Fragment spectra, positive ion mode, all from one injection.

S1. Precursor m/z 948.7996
265.2520[1] / 293.2261[1] / 311.2359[2] C22H31O+ /
339.2886[2] C21H39O3+ / 575.4913[1] / 601.5158[8] /
603.5325[48] C39H71O4+ / 627.5283[1] / 649.5161[22] /
651.5312[2] / 866.7241[3] C55H96NO6+ / 931.7679[9] /
945.7507[1] / 948.7969[100] C61H106NO6+ precursor
Call: Level 3: TG 58:8 | C61H102O6 | [M+NH4]+. Retention 10.4 min.

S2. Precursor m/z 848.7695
237.2215[3] / 239.2366[3] / 265.2519[5] C18H33O+ /
313.2741[2] / 339.2894[2] / 547.4703[3] /
549.4843[98] / 551.5029[13] C35H67O4+ / 575.4998[100] /
577.5147[92] / 603.5319[39] / 831.7394[12] /
846.0349[4] / 848.7635[57] C53H102NO6+ precursor
Call: triacylglycerol; TG 50:2; C53H98O6; [M+NH4]+. Retention 10.4 min.

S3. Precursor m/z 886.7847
263.2371[4] C18H31O+ / 573.4861[9] C37H65O4+ / 575.5018[3] /
587.5015[85] C38H67O4+ / 589.5164[95] / 591.5310[4] /
599.5016[28] C39H67O4+ / 601.5168[85] C39H69O4+ / 603.5318[7] /
613.5182[3] / 615.5336[10] C40H71O4+ / 851.7456[4] C56H99O5+ /
869.7563[32] C56H101O6+ / 886.7800[100] C56H104NO6+ precursor
Call: Level 3: TG 53:4 | C56H100O6 | [M+NH4]+. Retention 10.4 min.

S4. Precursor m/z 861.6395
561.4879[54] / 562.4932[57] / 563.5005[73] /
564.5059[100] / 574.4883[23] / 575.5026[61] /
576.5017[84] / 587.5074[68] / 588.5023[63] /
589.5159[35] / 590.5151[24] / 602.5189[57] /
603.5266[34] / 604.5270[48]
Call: No annotation. Retention 10.4 min.

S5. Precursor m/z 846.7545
261.2201[2] / 313.2721[2] / 545.4532[1] /
547.4686[12] / 549.4857[25] C35H65O4+ / 551.5007[15] /
573.4852[53] / 575.5006[37] / 577.5151[9] /
601.5144[7] / 603.5339[2] / 811.7106[1] /
829.7234[7] / 846.7499[100] C53H100NO6+ precursor
Call: Lipid: TG 50:3 (C53H96O6, [M+NH4]+). Retention 10.3 min.

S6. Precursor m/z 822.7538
237.2222[3] / 239.2379[5] C16H31O+ / 313.2746[3] /
521.4550[3] / 523.4700[53] C33H63O4+ / 547.7311[3] /
549.4853[100] / 550.4726[4] / 551.0223[8] /
551.5005[50] / 577.5162[57] / 805.7250[5] C51H97O6+ /
820.1088[4] / 822.7490[37] C51H100NO6+ precursor
Call: Level 3: TG 48:1 | C51H96O6 | [M+NH4]+. Retention 10.4 min.

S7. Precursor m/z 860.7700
263.2369[5] C18H31O+ / 547.4708[4] C35H63O4+ / 561.4860[85] C36H65O4+ /
563.5020[91] C36H67O4+ / 573.4869[19] C37H65O4+ / 575.5019[82] C37H67O4+ /
577.5157[4] / 587.5019[63] C38H67O4+ / 589.5170[56] C38H69O4+ /
601.5176[66] C39H69O4+ / 603.5330[4] C39H71O4+ / 825.7261[3] /
843.7402[20] C54H99O6+ / 860.7639[100] C54H102NO6+ precursor
Call: Level 3: TG 51:3 | C54H98O6 | [M+NH4]+. Sum composition; the individual chains are not resolved. Retention 10.3 min.

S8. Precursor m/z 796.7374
211.2052[1] / 239.2366[2] / 495.4400[2] /
521.7971[1] / 523.4704[100] C33H63O4+ / 551.5021[64] C35H67O4+ /
579.5339[1] / 796.7369[45] C49H98NO6+ precursor
Call: Level 3: TG 46:0 | C49H94O6 | [M+NH4]+. Retention 10.4 min.

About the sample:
Sample: run type: pooled QC; method: positive ion mode
Project: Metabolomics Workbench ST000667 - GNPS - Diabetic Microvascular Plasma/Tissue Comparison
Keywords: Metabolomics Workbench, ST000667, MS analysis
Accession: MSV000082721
